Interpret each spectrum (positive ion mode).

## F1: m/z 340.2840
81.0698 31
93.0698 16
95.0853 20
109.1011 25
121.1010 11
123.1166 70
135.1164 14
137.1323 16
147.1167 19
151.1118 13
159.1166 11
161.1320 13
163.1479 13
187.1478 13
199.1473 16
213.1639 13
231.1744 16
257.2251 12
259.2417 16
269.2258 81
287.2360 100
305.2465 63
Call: Ion C20H38NO3+, likely [M+NH4]+ of C20H34O3; structure open. Estimated probability 0.95. Retention time: 10.8 min.

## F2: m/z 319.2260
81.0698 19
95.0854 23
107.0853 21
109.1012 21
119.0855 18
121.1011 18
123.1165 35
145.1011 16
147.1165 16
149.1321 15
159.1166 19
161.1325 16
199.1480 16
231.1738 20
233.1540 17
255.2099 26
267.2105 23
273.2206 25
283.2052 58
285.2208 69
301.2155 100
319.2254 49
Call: Composition C20H31O3+; not identified further. Estimated probability 1.00. Retention time: 10.8 min.

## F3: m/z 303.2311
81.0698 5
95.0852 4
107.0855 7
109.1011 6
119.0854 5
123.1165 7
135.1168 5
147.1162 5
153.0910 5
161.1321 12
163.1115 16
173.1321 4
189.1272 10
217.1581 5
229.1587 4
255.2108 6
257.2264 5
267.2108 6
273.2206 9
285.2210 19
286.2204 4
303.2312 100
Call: Composition C20H31O2+; not identified further. Estimated probability 1.00. Retention time: 10.9 min.

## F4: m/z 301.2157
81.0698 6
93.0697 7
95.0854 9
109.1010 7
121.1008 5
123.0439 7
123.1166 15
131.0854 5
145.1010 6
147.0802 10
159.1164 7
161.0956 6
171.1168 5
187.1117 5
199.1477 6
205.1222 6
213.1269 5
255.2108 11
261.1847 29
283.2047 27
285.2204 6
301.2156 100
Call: Composition C20H29O2+; not identified further. Estimated probability 1.00. Retention time: 10.9 min.

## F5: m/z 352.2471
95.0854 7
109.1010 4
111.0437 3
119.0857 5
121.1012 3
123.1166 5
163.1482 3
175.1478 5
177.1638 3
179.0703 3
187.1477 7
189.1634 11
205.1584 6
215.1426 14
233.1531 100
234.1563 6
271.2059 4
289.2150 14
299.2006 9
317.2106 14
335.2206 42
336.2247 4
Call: Ion C20H34NO4+, likely [M+NH4]+ of C20H30O4; structure open. Estimated probability 0.99. Retention time: 10.8 min.

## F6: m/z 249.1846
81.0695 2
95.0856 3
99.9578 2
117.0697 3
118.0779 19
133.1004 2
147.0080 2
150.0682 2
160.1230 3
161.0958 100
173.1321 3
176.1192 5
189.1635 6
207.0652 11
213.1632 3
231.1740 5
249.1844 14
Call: Composition C16H25O2+; not identified further. Estimated probability 0.98. Retention time: 10.9 min.

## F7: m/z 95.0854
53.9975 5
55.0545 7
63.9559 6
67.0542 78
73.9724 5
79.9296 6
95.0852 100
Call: Composition C7H11+; not identified further. Estimated probability 0.99. Retention time: 10.9 min.

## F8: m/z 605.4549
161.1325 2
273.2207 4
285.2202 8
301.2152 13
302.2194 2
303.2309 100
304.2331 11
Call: Composition C40H61O4+; not identified further. Estimated probability 0.97. Retention time: 10.8 min.

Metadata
Listed for the study as a whole: Aspergillaceae sp., Meruliaceae sp.
Instrument: Q Exactive Plus
Material: unwetted wood shavings
Extract: 50/50 methanol/water
Project: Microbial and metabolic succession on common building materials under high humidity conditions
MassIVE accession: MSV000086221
